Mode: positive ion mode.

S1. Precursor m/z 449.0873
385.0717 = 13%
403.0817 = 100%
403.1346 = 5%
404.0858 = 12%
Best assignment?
Ion C24H17O9+, likely [M+H]+ of C24H16O9; structure open. RT 3.8 min.
Candidates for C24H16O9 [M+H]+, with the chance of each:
  CC(C(=O)O)c1c(O)cc2c(c1C(=O)O)C1(OC(=O)c3ccccc31)c1ccc(O)cc1O2 4%
  11-O-Demethyl-6-deoxypradinone I, Cc1cc2c(c(O)c1C(=O)O)-c1c(cc3c(c1O)C(=O)c1cc(O)cc(O)c1C3=O)CC2O 4%
  CC(C(=O)O)c1ccc2c(c1C(=O)O)C(=O)OC21c2ccc(O)cc2Oc2cc(O)ccc21 4%
  something else 88%
Fragment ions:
  m/z 385.0717 C23H13O6+ loss of CH2O2 + H2O
  m/z 403.0817 C23H15O7+ loss of CH2O2

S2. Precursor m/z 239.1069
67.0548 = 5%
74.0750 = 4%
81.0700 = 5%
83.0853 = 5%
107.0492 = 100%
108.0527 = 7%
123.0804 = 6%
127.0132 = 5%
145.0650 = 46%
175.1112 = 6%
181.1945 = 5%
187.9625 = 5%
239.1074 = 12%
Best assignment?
The ion is C16H15O2+. RT 3.8 min.
Fragment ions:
  m/z 67.0548 C5H7+ loss of C11H8O2
  m/z 81.0700 C6H9+ loss of C10H6O2
  m/z 107.0492 C7H7O+ loss of C9H8O
  m/z 123.0804 C8H11O+ loss of C8H4O
  m/z 145.0650 C10H9O+ loss of C6H6O
  m/z 239.1074 C16H15O2+ precursor

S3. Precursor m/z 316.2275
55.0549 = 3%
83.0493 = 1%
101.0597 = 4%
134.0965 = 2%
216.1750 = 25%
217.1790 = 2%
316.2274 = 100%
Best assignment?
The ion is C20H30NO2+. RT 3.8 min.
Fragment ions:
  m/z 55.0549 C4H7+
  m/z 83.0493 C5H7O+
  m/z 101.0597 C5H9O2+
  m/z 134.0965 C9H12N+ loss of C11H18O2
  m/z 216.1750 C15H22N+ loss of C5H8O2
  m/z 316.2274 C20H30NO2+ precursor

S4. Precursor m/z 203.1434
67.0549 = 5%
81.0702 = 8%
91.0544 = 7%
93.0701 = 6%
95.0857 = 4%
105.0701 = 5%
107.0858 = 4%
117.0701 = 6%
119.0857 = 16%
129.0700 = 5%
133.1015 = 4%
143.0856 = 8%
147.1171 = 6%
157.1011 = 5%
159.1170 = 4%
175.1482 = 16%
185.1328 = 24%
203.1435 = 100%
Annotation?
The ion is C14H19O+. RT 3.8 min.
Fragment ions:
  m/z 67.0549 C5H7+ loss of C9H12O
  m/z 81.0702 C6H9+ loss of C8H10O
  m/z 91.0544 C7H7+ loss of C7H12O
  m/z 93.0701 C7H9+ loss of C7H10O
  m/z 95.0857 C7H11+ loss of C7H8O
  m/z 105.0701 C8H9+ loss of C6H10O
  m/z 107.0858 C8H11+ loss of C6H8O
  m/z 117.0701 C9H9+ loss of C5H10O
  m/z 119.0857 C9H11+ loss of C5H8O
  m/z 129.0700 C10H9+ loss of C4H10O
  m/z 133.1015 C10H13+ loss of C4H6O
  m/z 143.0856 C11H11+ loss of C3H8O
  m/z 147.1171 C11H15+ loss of C3H4O
  m/z 157.1011 C12H13+ loss of C2H6O
  m/z 159.1170 C12H15+ loss of C2H4O
  m/z 175.1482 C13H19+ loss of CO
  m/z 185.1328 C14H17+ loss of H2O
  m/z 203.1435 C14H19O+ precursor

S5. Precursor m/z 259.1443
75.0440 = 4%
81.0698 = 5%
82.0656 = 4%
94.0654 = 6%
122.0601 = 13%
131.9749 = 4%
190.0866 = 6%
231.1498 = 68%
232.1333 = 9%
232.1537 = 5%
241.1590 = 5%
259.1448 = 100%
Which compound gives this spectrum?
The ion is C15H19N2O2+. RT 3.9 min.
Fragment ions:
  m/z 75.0440 C3H7O2+ loss of C12H12N2
  m/z 81.0698 C6H9+ loss of C9H10N2O2
  m/z 82.0656 C5H8N+ loss of C10H11NO2
  m/z 94.0654 C6H8N+ loss of C9H11NO2
  m/z 122.0601 C7H8NO+ loss of C8H11NO
  m/z 190.0866 C11H12NO2+ loss of C4H7N
  m/z 231.1498 C14H19N2O+ loss of CO
  m/z 232.1333 C14H18NO2+ loss of HCN
  m/z 259.1448 C15H19N2O2+ precursor

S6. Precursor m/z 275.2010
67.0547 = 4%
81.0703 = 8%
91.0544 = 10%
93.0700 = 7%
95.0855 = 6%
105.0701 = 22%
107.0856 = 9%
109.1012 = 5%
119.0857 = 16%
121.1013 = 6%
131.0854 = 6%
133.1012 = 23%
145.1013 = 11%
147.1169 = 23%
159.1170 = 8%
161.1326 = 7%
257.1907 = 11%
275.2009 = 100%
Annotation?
The ion is C18H27O2+. Likely class: Fatty Acyls. RT 3.9 min.
Fragment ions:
  m/z 67.0547 C5H7+
  m/z 81.0703 C6H9+ loss of C12H18O2
  m/z 91.0544 C7H7+ loss of C11H20O2
  m/z 93.0700 C7H9+ loss of C11H18O2
  m/z 95.0855 C7H11+ loss of C11H16O2
  m/z 105.0701 C8H9+ loss of C10H18O2
  m/z 107.0856 C8H11+ loss of C10H16O2
  m/z 109.1012 C8H13+ loss of C10H14O2
  m/z 119.0857 C9H11+ loss of C9H16O2
  m/z 121.1013 C9H13+ loss of C9H14O2
  m/z 131.0854 C10H11+ loss of C8H16O2
  m/z 133.1012 C10H13+ loss of C8H14O2
  m/z 145.1013 C11H13+ loss of C7H14O2
  m/z 147.1169 C11H15+ loss of C7H12O2
  m/z 159.1170 C12H15+ loss of C6H12O2
  m/z 161.1326 C12H17+ loss of C6H10O2
  m/z 257.1907 C18H25O+ loss of H2O
  m/z 275.2009 C18H27O2+ precursor

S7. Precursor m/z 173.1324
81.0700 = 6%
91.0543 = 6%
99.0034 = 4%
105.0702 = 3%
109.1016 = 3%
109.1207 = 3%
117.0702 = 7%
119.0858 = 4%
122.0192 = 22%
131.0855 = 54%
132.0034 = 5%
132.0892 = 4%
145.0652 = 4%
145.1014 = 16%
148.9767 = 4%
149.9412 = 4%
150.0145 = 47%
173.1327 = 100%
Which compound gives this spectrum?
The ion is C13H17+. RT 4.0 min.
Candidates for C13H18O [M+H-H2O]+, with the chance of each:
  1,4,4-trimethyl-2,3-dihydronaphthalen-1-ol, CC1(C)CCC(C)(O)c2ccccc21 6%
  2-(5,6,7,8-tetrahydronaphthalen-2-yl)propan-2-ol, CC(C)(O)c1ccc2c(c1)CCCC2 4%
  2-(5,6,7,8-tetrahydronaphthalen-1-yl)propan-2-ol, CC(C)(O)c1cccc2c1CCCC2 3%
  something else 87%
Fragment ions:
  m/z 81.0700 C6H9+ loss of C7H8
  m/z 91.0543 C7H7+ loss of C6H10
  m/z 105.0702 C8H9+ loss of C5H8
  m/z 109.1016 C8H13+ loss of C5H4
  m/z 117.0702 C9H9+ loss of C4H8
  m/z 119.0858 C9H11+ loss of C4H6
  m/z 131.0855 C10H11+ loss of C3H6
  m/z 145.1014 C11H13+ loss of C2H4
  m/z 173.1327 C13H17+ precursor

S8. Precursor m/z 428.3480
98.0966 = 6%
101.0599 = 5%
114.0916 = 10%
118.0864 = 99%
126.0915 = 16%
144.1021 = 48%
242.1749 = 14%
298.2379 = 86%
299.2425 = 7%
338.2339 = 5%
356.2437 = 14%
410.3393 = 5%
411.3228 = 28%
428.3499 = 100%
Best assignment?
Ion formula probably C23H46N3O4+. RT 4.0 min.
Candidates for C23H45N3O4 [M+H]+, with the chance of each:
  CC(=O)NCCCCNCCCNC(=O)CCCCCCCCCCCCC(=O)O (in silico) 18%
  something else 82%
Fragment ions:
  m/z 98.0966 C6H12N+
  m/z 101.0599 C5H9O2+
  m/z 114.0916 C6H12NO+
  m/z 118.0864 C5H12NO2+
  m/z 126.0915 C7H12NO+
  m/z 144.1021 C7H14NO2+
  m/z 242.1749 C13H24NO3+ loss of C10H22N2O
  m/z 298.2379 C17H32NO3+ loss of C6H14N2O
  m/z 410.3393 C23H44N3O3+ loss of H2O
  m/z 411.3228 C23H43N2O4+ loss of NH3
  m/z 428.3499 C23H46N3O4+ precursor

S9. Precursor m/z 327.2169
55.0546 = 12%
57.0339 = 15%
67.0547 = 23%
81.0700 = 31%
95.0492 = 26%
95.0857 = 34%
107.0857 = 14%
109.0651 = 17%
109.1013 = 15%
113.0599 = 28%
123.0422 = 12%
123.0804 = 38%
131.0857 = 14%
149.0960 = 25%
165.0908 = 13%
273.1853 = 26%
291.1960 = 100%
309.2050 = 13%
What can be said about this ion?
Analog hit: FA 18:2;O3 | [M+H-H2O]+ | delta +15.9949 | +O. That gives C18H31O5+. Treat the relationship as a lead only. RT 4.0 min.
Fragment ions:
  m/z 55.0546 C4H7+
  m/z 67.0547 C5H7+
  m/z 81.0700 C6H9+
  m/z 95.0492 C6H7O+
  m/z 95.0857 C7H11+
  m/z 107.0857 C8H11+
  m/z 109.0651 C7H9O+
  m/z 109.1013 C8H13+
  m/z 113.0599 C6H9O2+
  m/z 123.0804 C8H11O+
  m/z 131.0857 C10H11+ loss of C8H20O5
  m/z 149.0960 C10H13O+ loss of C8H18O4
  m/z 165.0908 C10H13O2+ loss of C8H18O3
  m/z 273.1853 C18H25O2+ loss of 3 H2O
  m/z 291.1960 C18H27O3+ loss of 2 H2O

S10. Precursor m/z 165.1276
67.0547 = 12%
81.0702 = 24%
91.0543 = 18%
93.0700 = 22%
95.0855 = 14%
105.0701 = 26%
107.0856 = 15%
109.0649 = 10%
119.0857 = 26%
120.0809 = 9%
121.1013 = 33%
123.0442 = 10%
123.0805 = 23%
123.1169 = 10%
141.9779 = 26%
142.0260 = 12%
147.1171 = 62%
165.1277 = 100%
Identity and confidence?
Level 4: C11H17O+. RT 4.0 min.
Fragment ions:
  m/z 67.0547 C5H7+ loss of C6H10O
  m/z 81.0702 C6H9+ loss of C5H8O
  m/z 91.0543 C7H7+ loss of C4H10O
  m/z 93.0700 C7H9+ loss of C4H8O
  m/z 95.0855 C7H11+ loss of C4H6O
  m/z 105.0701 C8H9+ loss of C3H8O
  m/z 107.0856 C8H11+ loss of C3H6O
  m/z 109.0649 C7H9O+ loss of C4H8
  m/z 119.0857 C9H11+ loss of C2H6O
  m/z 121.1013 C9H13+ loss of C2H4O
  m/z 123.0805 C8H11O+ loss of C3H6
  m/z 123.1169 C9H15+ loss of C2H2O
  m/z 147.1171 C11H15+ loss of H2O
  m/z 165.1277 C11H17O+ precursor

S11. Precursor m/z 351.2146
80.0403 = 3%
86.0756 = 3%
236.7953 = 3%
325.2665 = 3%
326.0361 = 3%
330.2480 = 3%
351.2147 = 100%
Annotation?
No confident match or formula. RT 4.0 min.

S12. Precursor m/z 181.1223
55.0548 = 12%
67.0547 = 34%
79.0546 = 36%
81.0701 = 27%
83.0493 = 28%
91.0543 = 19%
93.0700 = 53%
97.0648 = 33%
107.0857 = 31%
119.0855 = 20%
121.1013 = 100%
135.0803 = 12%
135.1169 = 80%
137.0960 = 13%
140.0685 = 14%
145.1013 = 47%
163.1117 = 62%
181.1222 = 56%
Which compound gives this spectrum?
The ion is C11H17O2+. RT 4.1 min.
Fragment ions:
  m/z 55.0548 C4H7+ loss of C7H10O2
  m/z 67.0547 C5H7+ loss of C6H10O2
  m/z 79.0546 C6H7+ loss of C5H10O2
  m/z 81.0701 C6H9+ loss of C5H8O2
  m/z 83.0493 C5H7O+ loss of C6H10O
  m/z 91.0543 C7H7+ loss of C4H10O2
  m/z 93.0700 C7H9+ loss of C4H8O2
  m/z 97.0648 C6H9O+ loss of C5H8O
  m/z 107.0857 C8H11+ loss of C3H6O2
  m/z 119.0855 C9H11+ loss of C2H6O2
  m/z 121.1013 C9H13+ loss of C2H4O2
  m/z 135.0803 C9H11O+ loss of C2H6O
  m/z 135.1169 C10H15+ loss of CH2O2
  m/z 137.0960 C9H13O+ loss of C2H4O
  m/z 145.1013 C11H13+ loss of 2 H2O
  m/z 163.1117 C11H15O+ loss of H2O
  m/z 181.1222 C11H17O2+ precursor

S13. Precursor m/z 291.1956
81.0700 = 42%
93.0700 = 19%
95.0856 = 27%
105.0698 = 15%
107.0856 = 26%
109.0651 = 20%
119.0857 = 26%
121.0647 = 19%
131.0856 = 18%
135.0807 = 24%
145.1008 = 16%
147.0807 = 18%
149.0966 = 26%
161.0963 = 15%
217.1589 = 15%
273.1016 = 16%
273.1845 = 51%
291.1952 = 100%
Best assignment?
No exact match. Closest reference: FA 18:2;O3 ([M+H-2H2O]+ 293.2111), shifted by -2.0157 (-H2). That gives C18H27O3+. Treat the relationship as a lead only. RT 4.1 min.
Fragment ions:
  m/z 81.0700 C6H9+
  m/z 93.0700 C7H9+ loss of C11H18O3
  m/z 95.0856 C7H11+ loss of C11H16O3
  m/z 105.0698 C8H9+ loss of C10H18O3
  m/z 107.0856 C8H11+ loss of C10H16O3
  m/z 109.0651 C7H9O+ loss of C11H18O2
  m/z 119.0857 C9H11+ loss of C9H16O3
  m/z 121.0647 C8H9O+ loss of C10H18O2
  m/z 131.0856 C10H11+ loss of C8H16O3
  m/z 135.0807 C9H11O+ loss of C9H16O2
  m/z 145.1008 C11H13+ loss of C7H14O3
  m/z 147.0807 C10H11O+ loss of C8H16O2
  m/z 149.0966 C10H13O+ loss of C8H14O2
  m/z 161.0963 C11H13O+ loss of C7H14O2
  m/z 273.1845 C18H25O2+ loss of H2O
  m/z 291.1952 C18H27O3+ precursor

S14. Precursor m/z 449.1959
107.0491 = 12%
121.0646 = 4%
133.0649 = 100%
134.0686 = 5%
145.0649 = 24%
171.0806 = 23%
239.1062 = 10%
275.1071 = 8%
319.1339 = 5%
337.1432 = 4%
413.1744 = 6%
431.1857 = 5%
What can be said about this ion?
The ion is C27H29O6+. RT 4.1 min.
Fragment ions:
  m/z 107.0491 C7H7O+
  m/z 121.0646 C8H9O+
  m/z 133.0649 C9H9O+
  m/z 145.0649 C10H9O+
  m/z 171.0806 C12H11O+
  m/z 239.1062 C16H15O2+
  m/z 275.1071 C19H15O2+ loss of C8H14O4
  m/z 319.1339 C21H19O3+ loss of C6H10O3
  m/z 337.1432 C21H21O4+ loss of C6H8O2
  m/z 413.1744 C27H25O4+ loss of 2 H2O
  m/z 431.1857 C27H27O5+ loss of H2O

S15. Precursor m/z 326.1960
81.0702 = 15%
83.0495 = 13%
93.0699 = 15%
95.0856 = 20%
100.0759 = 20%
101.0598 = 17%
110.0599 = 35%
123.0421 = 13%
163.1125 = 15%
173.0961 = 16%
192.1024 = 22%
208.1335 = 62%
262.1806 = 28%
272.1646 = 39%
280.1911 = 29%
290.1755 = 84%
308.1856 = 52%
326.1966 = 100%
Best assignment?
The ion is C17H28NO5+. RT 4.1 min.
Fragment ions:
  m/z 81.0702 C6H9+
  m/z 83.0495 C5H7O+
  m/z 93.0699 C7H9+
  m/z 95.0856 C7H11+
  m/z 100.0759 C5H10NO+
  m/z 101.0598 C5H9O2+
  m/z 110.0599 C6H8NO+
  m/z 163.1125 C11H15O+ loss of C6H13NO4
  m/z 173.0961 C12H13O+ loss of C5H15NO4
  m/z 192.1024 C11H14NO2+ loss of C6H14O3
  m/z 208.1335 C12H18NO2+ loss of C5H10O3
  m/z 262.1806 C16H24NO2+ loss of CH2O2 + H2O
  m/z 272.1646 C17H22NO2+ loss of 3 H2O
  m/z 280.1911 C16H26NO3+ loss of CH2O2
  m/z 290.1755 C17H24NO3+ loss of 2 H2O
  m/z 308.1856 C17H26NO4+ loss of H2O
  m/z 326.1966 C17H28NO5+ precursor

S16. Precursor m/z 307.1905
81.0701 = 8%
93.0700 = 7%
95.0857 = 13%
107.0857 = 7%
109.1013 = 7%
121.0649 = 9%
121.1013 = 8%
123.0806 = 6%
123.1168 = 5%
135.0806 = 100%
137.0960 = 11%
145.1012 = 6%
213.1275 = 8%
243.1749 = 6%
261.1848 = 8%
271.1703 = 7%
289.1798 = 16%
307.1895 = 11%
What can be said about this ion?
The ion is C18H27O4+. RT 4.2 min.
Fragment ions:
  m/z 81.0701 C6H9+
  m/z 93.0700 C7H9+
  m/z 95.0857 C7H11+
  m/z 107.0857 C8H11+
  m/z 109.1013 C8H13+ loss of C10H14O4
  m/z 121.0649 C8H9O+ loss of C10H18O3
  m/z 121.1013 C9H13+ loss of C9H14O4
  m/z 123.0806 C8H11O+ loss of C10H16O3
  m/z 123.1168 C9H15+ loss of C9H12O4
  m/z 135.0806 C9H11O+ loss of C9H16O3
  m/z 137.0960 C9H13O+ loss of C9H14O3
  m/z 145.1012 C11H13+ loss of C7H14O4
  m/z 213.1275 C15H17O+ loss of C3H10O3
  m/z 243.1749 C17H23O+ loss of CH2O2 + H2O
  m/z 261.1848 C17H25O2+ loss of CH2O2
  m/z 271.1703 C18H23O2+ loss of 2 H2O
  m/z 289.1798 C18H25O3+ loss of H2O
  m/z 307.1895 C18H27O4+ precursor

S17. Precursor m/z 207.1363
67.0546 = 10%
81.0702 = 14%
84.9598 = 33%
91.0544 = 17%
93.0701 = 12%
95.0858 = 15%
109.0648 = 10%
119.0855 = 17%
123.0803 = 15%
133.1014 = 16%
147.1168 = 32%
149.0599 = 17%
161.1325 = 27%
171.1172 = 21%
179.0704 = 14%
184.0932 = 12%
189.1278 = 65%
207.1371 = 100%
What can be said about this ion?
The ion is C13H19O2+. RT 4.2 min.
Fragment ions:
  m/z 67.0546 C5H7+ loss of C8H12O2
  m/z 81.0702 C6H9+ loss of C7H10O2
  m/z 91.0544 C7H7+ loss of C6H12O2
  m/z 93.0701 C7H9+ loss of C6H10O2
  m/z 95.0858 C7H11+ loss of C6H8O2
  m/z 109.0648 C7H9O+ loss of C6H10O
  m/z 119.0855 C9H11+ loss of C4H8O2
  m/z 123.0803 C8H11O+ loss of C5H8O
  m/z 133.1014 C10H13+ loss of C3H6O2
  m/z 147.1168 C11H15+ loss of C2H4O2
  m/z 149.0599 C9H9O2+ loss of C4H10
  m/z 161.1325 C12H17+ loss of CH2O2
  m/z 171.1172 C13H15+ loss of 2 H2O
  m/z 189.1278 C13H17O+ loss of H2O
  m/z 207.1371 C13H19O2+ precursor

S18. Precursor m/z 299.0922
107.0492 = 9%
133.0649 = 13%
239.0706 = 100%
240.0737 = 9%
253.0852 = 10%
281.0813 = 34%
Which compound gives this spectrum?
Ion C17H15O5+, likely [M+H]+ of C17H14O5; structure open. RT 4.2 min.
Candidates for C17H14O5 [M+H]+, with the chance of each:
  3-(1,8-dihydroxy-9-oxo-10H-anthracen-2-yl)propanoic acid, O=C(O)CCc1ccc2c(c1O)C(=O)c1c(O)cccc1C2 13%
  something else 87%
Fragment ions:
  m/z 107.0492 C7H7O+ loss of C10H8O4
  m/z 133.0649 C9H9O+ loss of C8H6O4
  m/z 239.0706 C15H11O3+ loss of C2H4O2
  m/z 281.0813 C17H13O4+ loss of H2O

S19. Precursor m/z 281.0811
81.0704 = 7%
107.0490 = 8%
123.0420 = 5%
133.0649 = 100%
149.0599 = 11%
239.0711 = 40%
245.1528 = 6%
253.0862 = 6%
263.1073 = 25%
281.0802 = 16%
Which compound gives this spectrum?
The ion is C17H13O4+. RT 4.2 min.
Fragment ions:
  m/z 107.0490 C7H7O+ loss of C10H6O3
  m/z 133.0649 C9H9O+ loss of C8H4O3
  m/z 149.0599 C9H9O2+ loss of C8H4O2
  m/z 239.0711 C15H11O3+ loss of C2H2O
  m/z 253.0862 C16H13O3+ loss of CO
  m/z 281.0802 C17H13O4+ precursor

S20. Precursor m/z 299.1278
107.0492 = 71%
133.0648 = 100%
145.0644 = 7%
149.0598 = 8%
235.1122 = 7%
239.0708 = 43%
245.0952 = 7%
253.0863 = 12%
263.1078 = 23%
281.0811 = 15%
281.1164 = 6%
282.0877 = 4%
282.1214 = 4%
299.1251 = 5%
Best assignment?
Tentative: Enterolactone (C18H18O4, [M+H]+), O=C1OCC(Cc2cccc(O)c2)C1Cc1cccc(O)c1, or a close isomer. Class: Lignans, neolignans and related compounds / Furanoid lignans. RT 4.2 min.
Fragment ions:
  m/z 107.0492 C7H7O+ loss of C11H12O3
  m/z 133.0648 C9H9O+ loss of C9H10O3
  m/z 145.0644 C10H9O+ loss of C8H10O3
  m/z 149.0598 C9H9O2+ loss of C9H10O2
  m/z 235.1122 C17H15O+ loss of CH2O2 + H2O
  m/z 263.1078 C18H15O2+ loss of 2 H2O
  m/z 299.1251 C18H19O4+ precursor

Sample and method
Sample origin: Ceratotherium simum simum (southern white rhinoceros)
Instrument: Q Exactive
Setting: zoo
Sex: female
Latitude and longitude as deposited: 32.88 N, 117.23 W
Method: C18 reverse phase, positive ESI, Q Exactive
Extract: methanol-water (1:1)
Material: feces
Health: healthy
Title: SD Zoo - Rhino fecal samples 2019
